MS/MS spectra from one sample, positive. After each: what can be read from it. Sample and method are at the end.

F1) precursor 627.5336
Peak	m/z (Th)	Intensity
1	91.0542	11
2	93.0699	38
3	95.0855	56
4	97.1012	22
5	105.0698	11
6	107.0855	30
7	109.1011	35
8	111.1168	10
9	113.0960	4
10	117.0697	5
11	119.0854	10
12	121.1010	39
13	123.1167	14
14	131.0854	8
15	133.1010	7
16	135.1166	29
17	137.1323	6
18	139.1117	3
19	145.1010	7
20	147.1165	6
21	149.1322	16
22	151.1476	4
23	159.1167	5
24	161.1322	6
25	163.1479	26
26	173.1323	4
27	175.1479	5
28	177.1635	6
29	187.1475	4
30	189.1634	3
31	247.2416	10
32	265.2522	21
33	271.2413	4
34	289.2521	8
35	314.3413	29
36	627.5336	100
Ion C41H71O4+, likely [M+H-H2O]+ of C41H72O5; structure open. Likely class: Glycerolipids. (p = 0.99). Observed at 49.8 min.
Annotated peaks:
  91.0542 = C7H7+
  93.0699 = C7H9+
  95.0855 = C7H11+
  97.1012 = C7H13+
  105.0698 = C8H9+
  107.0855 = C8H11+
  109.1011 = C8H13+
  111.1168 = C8H15+
  113.0960 = C7H13O+
  117.0697 = C9H9+
  119.0854 = C9H11+
  121.1010 = C9H13+
  123.1167 = C9H15+
  131.0854 = C10H11+
  133.1010 = C10H13+
  135.1166 = C10H15+
  137.1323 = C10H17+
  139.1117 = C9H15O+
  145.1010 = C11H13+
  147.1165 = C11H15+
  149.1322 = C11H17+
  151.1476 = C11H19+
  159.1167 = C12H15+
  161.1322 = C12H17+
  163.1479 = C12H19+
  173.1323 = C13H17+
  175.1479 = C13H19+
  177.1635 = C13H21+
  187.1475 = C14H19+
  189.1634 = C14H21+
  247.2416 = C18H31+
  265.2522 = C18H33O+
  271.2413 = C20H31+
  289.2521 = C20H33O+
  627.5336 = C41H71O4+ (precursor)

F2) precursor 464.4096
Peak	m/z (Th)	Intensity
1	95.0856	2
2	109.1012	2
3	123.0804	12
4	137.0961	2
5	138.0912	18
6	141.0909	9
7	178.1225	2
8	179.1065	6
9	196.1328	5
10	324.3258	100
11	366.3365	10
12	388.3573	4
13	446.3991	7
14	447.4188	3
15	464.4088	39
Ion C29H54NO3+, likely [M+H]+ of C29H53NO3; structure open. (p = 0.82). Observed at 49.8 min.
Annotated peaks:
  123.0804 = C8H11O+
  138.0912 = C8H12NO+
  141.0909 = C8H13O2+
  179.1065 = C11H15O2+
  196.1328 = C11H18NO2+
  324.3258 = C21H42NO+
  366.3365 = C23H44NO2+
  446.3991 = C29H52NO2+
  464.4088 = C29H54NO3+ (precursor)

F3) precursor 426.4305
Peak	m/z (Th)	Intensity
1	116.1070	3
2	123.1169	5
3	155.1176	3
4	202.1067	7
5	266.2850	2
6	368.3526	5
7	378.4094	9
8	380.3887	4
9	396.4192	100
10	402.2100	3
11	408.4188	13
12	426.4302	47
Ion C27H56NO2+, likely [M+H]+ of C27H55NO2; structure open. (p = 0.92). Observed at 51.3 min.
Annotated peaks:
  123.1169 = C9H15+
  368.3526 = C23H46NO2+
  378.4094 = C26H52N+
  396.4192 = C26H54NO+
  408.4188 = C27H54NO+
  426.4302 = C27H56NO2+ (precursor)

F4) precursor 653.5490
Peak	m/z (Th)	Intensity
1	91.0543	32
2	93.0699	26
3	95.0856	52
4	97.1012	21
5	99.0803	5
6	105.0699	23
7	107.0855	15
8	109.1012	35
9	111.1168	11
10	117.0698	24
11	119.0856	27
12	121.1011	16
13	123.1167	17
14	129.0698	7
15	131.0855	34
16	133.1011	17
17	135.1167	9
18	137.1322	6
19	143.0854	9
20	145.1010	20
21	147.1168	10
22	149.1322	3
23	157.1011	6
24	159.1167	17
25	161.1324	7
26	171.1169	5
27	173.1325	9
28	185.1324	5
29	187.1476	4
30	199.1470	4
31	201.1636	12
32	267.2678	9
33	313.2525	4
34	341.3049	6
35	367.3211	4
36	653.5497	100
Ion formula C43H73O4+; adduct and structure open. (p = 0.98). Observed at 52.3 min.
Annotated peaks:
  91.0543 = C7H7+
  93.0699 = C7H9+
  95.0856 = C7H11+
  97.1012 = C7H13+
  99.0803 = C6H11O+
  105.0699 = C8H9+
  107.0855 = C8H11+
  109.1012 = C8H13+
  111.1168 = C8H15+
  117.0698 = C9H9+
  119.0856 = C9H11+
  121.1011 = C9H13+
  123.1167 = C9H15+
  129.0698 = C10H9+
  131.0855 = C10H11+
  133.1011 = C10H13+
  135.1167 = C10H15+
  137.1322 = C10H17+
  143.0854 = C11H11+
  145.1010 = C11H13+
  147.1168 = C11H15+
  149.1322 = C11H17+
  157.1011 = C12H13+
  159.1167 = C12H15+
  161.1324 = C12H17+
  171.1169 = C13H15+
  173.1325 = C13H17+
  185.1324 = C14H17+
  187.1476 = C14H19+
  199.1470 = C15H19+
  201.1636 = C15H21+
  267.2678 = C18H35O+
  313.2525 = C22H33O+
  341.3049 = C21H41O3+
  367.3211 = C23H43O3+
  653.5497 = C43H73O4+ (precursor)

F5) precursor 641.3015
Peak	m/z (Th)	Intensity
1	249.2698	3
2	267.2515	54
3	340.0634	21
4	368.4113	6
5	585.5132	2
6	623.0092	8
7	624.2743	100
Formula only (level 4): C27H46N4O12, [M+Na]+. Observed at 54.2 min.
Annotated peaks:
  267.2515 = C13H32N4Na+
  624.2743 = C27H43N3NaO12+

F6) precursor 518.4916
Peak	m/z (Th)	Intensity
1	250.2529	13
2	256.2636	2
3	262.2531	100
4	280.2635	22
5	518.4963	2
Ion formula C34H64NO2+; adduct and structure open. Likely class: Sphingolipids. (p = 1.00). Observed at 54.5 min.
Annotated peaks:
  250.2529 = C17H32N+
  262.2531 = C18H32N+
  280.2635 = C18H34NO+
  518.4963 = C34H64NO2+ (precursor)

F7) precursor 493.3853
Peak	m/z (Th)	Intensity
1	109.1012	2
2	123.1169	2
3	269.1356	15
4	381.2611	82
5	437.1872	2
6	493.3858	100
Ion C28H54NaO5+, likely [M+Na]+ of C28H54O5; structure open. (p = 0.96). Observed at 54.6 min.
Annotated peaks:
  269.1356 = C12H22NaO5+
  381.2611 = C20H38NaO5+
  493.3858 = C28H54NaO5+ (precursor)
Chance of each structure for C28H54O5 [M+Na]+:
  dioctyl 2-(8-hydroxyoctyl)-2-methylpropanedioate, CCCCCCCCOC(=O)C(C)(CCCCCCCCO)C(=O)OCCCCCCCC, p=5%
  2-ethylhexyl 6-[6-(2-ethylhexoxy)-6-oxohexoxy]hexanoate, CCCCC(CC)COC(=O)CCCCCOCCCCCC(=O)OCC(CC)CCCC, p=5%
  other, p=90%

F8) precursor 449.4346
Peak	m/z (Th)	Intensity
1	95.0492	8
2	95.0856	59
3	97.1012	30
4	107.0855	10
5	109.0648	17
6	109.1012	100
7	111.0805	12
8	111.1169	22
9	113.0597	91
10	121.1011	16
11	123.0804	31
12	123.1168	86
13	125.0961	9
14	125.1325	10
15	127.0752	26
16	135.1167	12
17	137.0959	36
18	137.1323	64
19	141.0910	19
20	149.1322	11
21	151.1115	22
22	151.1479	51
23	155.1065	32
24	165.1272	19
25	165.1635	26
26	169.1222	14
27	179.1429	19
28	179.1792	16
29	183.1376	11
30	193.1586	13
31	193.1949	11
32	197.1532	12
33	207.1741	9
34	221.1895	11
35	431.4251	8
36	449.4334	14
Level 4: C30H57O2+. Observed at 54.8 min.
Annotated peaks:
  95.0492 = C6H7O+
  95.0856 = C7H11+
  97.1012 = C7H13+
  107.0855 = C8H11+
  109.0648 = C7H9O+
  109.1012 = C8H13+
  111.0805 = C7H11O+
  111.1169 = C8H15+
  113.0597 = C6H9O2+
  121.1011 = C9H13+
  123.0804 = C8H11O+
  123.1168 = C9H15+
  125.0961 = C8H13O+
  125.1325 = C9H17+
  127.0752 = C7H11O2+
  135.1167 = C10H15+
  137.0959 = C9H13O+
  137.1323 = C10H17+
  141.0910 = C8H13O2+
  149.1322 = C11H17+
  151.1115 = C10H15O+
  151.1479 = C11H19+
  155.1065 = C9H15O2+
  165.1272 = C11H17O+
  165.1635 = C12H21+
  169.1222 = C10H17O2+
  179.1429 = C12H19O+
  179.1792 = C13H23+
  183.1376 = C11H19O2+
  193.1586 = C13H21O+
  193.1949 = C14H25+
  197.1532 = C12H21O2+
  207.1741 = C14H23O+
  221.1895 = C15H25O+
  431.4251 = C30H55O+
  449.4334 = C30H57O2+ (precursor)

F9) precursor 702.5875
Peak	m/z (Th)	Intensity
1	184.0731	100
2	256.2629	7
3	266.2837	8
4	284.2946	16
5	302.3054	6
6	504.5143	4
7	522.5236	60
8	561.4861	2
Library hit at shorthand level: HexCer 34:0;O2 | C40H79NO8 | [M+H]+. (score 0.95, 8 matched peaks). Observed at 55.2 min.
Annotated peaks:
  184.0731 = C9H12O4+•
  256.2629 = C16H34NO+
  266.2837 = C18H36N+
  284.2946 = C18H38NO+
  302.3054 = C18H40NO2+
  504.5143 = C34H66NO+
  522.5236 = C34H68NO2+

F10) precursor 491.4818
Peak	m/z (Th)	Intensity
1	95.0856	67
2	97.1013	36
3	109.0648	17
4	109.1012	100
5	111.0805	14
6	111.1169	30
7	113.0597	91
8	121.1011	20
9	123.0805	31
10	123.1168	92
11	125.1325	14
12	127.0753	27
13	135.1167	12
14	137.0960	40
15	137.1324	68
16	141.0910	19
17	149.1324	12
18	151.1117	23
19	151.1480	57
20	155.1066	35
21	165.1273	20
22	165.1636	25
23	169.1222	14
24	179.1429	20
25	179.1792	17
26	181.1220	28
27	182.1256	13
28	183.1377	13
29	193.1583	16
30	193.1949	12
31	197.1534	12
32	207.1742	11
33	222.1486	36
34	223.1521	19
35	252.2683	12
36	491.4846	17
Ion formula probably C33H63O2+. (p = 0.79). Observed at 58.6 min.
Annotated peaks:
  95.0856 = C7H11+
  97.1013 = C7H13+
  109.0648 = C7H9O+
  109.1012 = C8H13+
  111.0805 = C7H11O+
  111.1169 = C8H15+
  113.0597 = C6H9O2+
  121.1011 = C9H13+
  123.0805 = C8H11O+
  123.1168 = C9H15+
  125.1325 = C9H17+
  127.0753 = C7H11O2+
  135.1167 = C10H15+
  137.0960 = C9H13O+
  137.1324 = C10H17+
  141.0910 = C8H13O2+
  149.1324 = C11H17+
  151.1117 = C10H15O+
  151.1480 = C11H19+
  155.1066 = C9H15O2+
  165.1273 = C11H17O+
  165.1636 = C12H21+
  169.1222 = C10H17O2+
  179.1429 = C12H19O+
  179.1792 = C13H23+
  181.1220 = C11H17O2+
  183.1377 = C11H19O2+
  193.1583 = C13H21O+
  193.1949 = C14H25+
  197.1534 = C12H21O2+
  207.1742 = C14H23O+
  491.4846 = C33H63O2+ (precursor)

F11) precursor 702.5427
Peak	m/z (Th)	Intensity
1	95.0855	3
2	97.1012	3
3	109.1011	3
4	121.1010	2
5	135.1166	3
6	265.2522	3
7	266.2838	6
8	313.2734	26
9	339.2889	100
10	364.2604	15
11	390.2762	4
Ion formula C39H77NO7P+; adduct and structure open. (p = 0.99). Observed at 58.6 min.
Annotated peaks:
  266.2838 = C18H36N+
  313.2734 = C19H37O3+
  339.2889 = C21H39O3+
  364.2604 = C18H39NO4P+

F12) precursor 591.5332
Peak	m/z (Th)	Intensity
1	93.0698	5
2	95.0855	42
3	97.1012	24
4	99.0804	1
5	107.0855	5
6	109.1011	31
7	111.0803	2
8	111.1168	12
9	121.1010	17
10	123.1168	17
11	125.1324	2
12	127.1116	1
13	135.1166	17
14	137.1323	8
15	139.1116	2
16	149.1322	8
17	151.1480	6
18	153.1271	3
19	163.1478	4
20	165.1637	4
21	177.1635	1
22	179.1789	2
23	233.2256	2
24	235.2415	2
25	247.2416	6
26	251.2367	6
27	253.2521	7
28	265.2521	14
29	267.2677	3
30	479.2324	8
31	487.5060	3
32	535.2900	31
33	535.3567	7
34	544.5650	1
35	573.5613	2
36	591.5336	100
Ion C38H71O4+, likely [M+H-H2O]+ of C38H72O5; structure open. Likely class: Glycerolipids. (p = 0.93). Observed at 58.6 min.
Annotated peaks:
  93.0698 = C7H9+
  95.0855 = C7H11+
  97.1012 = C7H13+
  107.0855 = C8H11+
  109.1011 = C8H13+
  111.1168 = C8H15+
  121.1010 = C9H13+
  123.1168 = C9H15+
  125.1324 = C9H17+
  135.1166 = C10H15+
  137.1323 = C10H17+
  149.1322 = C11H17+
  151.1480 = C11H19+
  153.1271 = C10H17O+
  163.1478 = C12H19+
  165.1637 = C12H21+
  233.2256 = C17H29+
  235.2415 = C17H31+
  247.2416 = C18H31+
  251.2367 = C17H31O+
  253.2521 = C17H33O+
  265.2521 = C18H33O+
  267.2677 = C18H35O+
  591.5336 = C38H71O4+ (precursor)

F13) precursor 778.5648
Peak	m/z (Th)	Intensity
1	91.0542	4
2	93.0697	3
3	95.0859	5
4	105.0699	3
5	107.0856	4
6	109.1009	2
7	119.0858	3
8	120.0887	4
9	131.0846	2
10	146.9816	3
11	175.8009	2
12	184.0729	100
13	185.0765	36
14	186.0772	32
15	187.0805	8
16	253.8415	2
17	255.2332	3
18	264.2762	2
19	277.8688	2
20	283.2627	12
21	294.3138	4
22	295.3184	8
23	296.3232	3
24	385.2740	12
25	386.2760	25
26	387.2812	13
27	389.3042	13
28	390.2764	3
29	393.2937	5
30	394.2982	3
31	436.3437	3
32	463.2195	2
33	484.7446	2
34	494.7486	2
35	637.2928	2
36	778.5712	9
Unassigned. Observed at 58.7 min.

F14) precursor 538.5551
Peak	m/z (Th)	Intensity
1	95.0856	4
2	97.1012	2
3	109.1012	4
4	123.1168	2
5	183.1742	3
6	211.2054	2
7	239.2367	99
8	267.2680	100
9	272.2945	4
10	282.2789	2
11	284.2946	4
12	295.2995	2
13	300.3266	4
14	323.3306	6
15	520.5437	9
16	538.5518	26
Ion formula C35H72NO2+; adduct and structure open. (p = 0.93). Observed at 60.9 min.
Annotated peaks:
  95.0856 = C7H11+
  239.2367 = C16H31O+
  267.2680 = C18H35O+
  300.3266 = C19H42NO+
  323.3306 = C22H43O+
  520.5437 = C35H70NO+
  538.5518 = C35H72NO2+ (precursor)

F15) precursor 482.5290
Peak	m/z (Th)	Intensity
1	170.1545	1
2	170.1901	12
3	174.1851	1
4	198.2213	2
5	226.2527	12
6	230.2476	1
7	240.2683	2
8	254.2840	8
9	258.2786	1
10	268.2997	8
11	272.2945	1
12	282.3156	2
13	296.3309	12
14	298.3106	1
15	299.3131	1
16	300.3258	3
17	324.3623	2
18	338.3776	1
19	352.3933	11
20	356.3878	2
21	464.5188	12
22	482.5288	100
Ion C32H68NO+, likely [M+H]+ of C32H67NO; structure open. Likely class: Organonitrogen compounds. (p = 0.95). Observed at 64.2 min.
Annotated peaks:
  170.1901 = C11H24N+
  174.1851 = C10H24NO+
  198.2213 = C13H28N+
  226.2527 = C15H32N+
  230.2476 = C14H32NO+
  240.2683 = C16H34N+
  254.2840 = C17H36N+
  258.2786 = C16H36NO+
  268.2997 = C18H38N+
  272.2945 = C17H38NO+
  282.3156 = C19H40N+
  296.3309 = C20H42N+
  298.3106 = C19H40NO+
  300.3258 = C19H42NO+
  324.3623 = C22H46N+
  338.3776 = C23H48N+
  352.3933 = C24H50N+
  356.3878 = C23H50NO+
  464.5188 = C32H66N+
  482.5288 = C32H68NO+ (precursor)
Chance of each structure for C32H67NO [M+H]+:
  CCCCCCCCCCCCCCCCCC[NH+]([O-])CCCCCCCCCCCCCC (in silico), p=7%
  N,N-dihexadecylhydroxylamine, CCCCCCCCCCCCCCCCN(O)CCCCCCCCCCCCCCCC, p=6%
  other, p=87%

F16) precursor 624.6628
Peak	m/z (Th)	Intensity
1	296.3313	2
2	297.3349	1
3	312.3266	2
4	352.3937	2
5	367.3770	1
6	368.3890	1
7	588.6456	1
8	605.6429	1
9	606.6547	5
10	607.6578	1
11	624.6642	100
Ion C41H86NO2+, likely [M+H]+ of C41H85NO2; structure open. (p = 0.72). Observed at 64.2 min.
Annotated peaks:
  296.3313 = C20H42N+
  312.3266 = C20H42NO+
  352.3937 = C24H50N+
  368.3890 = C24H50NO+
  588.6456 = C41H82N+
  606.6547 = C41H84NO+
  624.6642 = C41H86NO2+ (precursor)

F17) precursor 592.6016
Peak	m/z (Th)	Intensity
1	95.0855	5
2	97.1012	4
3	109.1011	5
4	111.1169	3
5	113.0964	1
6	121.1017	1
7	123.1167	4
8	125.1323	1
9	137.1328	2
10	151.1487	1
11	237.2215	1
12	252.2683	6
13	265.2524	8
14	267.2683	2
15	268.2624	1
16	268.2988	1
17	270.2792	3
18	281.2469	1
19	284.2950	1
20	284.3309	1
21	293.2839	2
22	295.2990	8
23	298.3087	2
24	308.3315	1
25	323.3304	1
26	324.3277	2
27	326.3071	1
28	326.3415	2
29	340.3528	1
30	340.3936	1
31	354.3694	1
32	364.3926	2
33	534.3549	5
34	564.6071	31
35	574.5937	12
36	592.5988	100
Ion formula C39H78NO2+; adduct and structure open. (p = 0.98). Observed at 64.5 min.
Annotated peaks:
  95.0855 = C7H11+
  97.1012 = C7H13+
  109.1011 = C8H13+
  111.1169 = C8H15+
  121.1017 = C9H13+
  123.1167 = C9H15+
  137.1328 = C10H17+
  237.2215 = C16H29O+
  252.2683 = C17H34N+
  265.2524 = C18H33O+
  267.2683 = C18H35O+
  270.2792 = C17H36NO+
  293.2839 = C20H37O+
  295.2990 = C20H39O+
  298.3087 = C19H40NO+
  324.3277 = C21H42NO+
  326.3415 = C21H44NO+
  364.3926 = C25H50N+
  564.6071 = C38H78NO+
  574.5937 = C39H76NO+
  592.5988 = C39H78NO2+ (precursor)

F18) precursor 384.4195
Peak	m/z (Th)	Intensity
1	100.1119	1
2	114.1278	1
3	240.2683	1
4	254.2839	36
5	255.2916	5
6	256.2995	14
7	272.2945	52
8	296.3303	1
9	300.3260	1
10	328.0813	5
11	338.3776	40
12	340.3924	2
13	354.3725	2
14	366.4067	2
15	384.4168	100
Ion formula C25H54NO+; adduct and structure open. (p = 0.96). Observed at 64.8 min.
Annotated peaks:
  254.2839 = C17H36N+
  256.2995 = C17H38N+
  272.2945 = C17H38NO+
  338.3776 = C23H48N+
  384.4168 = C25H54NO+ (precursor)

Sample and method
Sample origin: Homo sapiens
Instrument: LTQ Orbitrap Velos
Study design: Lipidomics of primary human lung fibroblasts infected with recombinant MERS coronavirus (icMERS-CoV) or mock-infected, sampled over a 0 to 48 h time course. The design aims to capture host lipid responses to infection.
Treatment: mock infection (control)
Time: 36 h
Method: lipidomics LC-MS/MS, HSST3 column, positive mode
Material: primary lung fibroblasts
Study: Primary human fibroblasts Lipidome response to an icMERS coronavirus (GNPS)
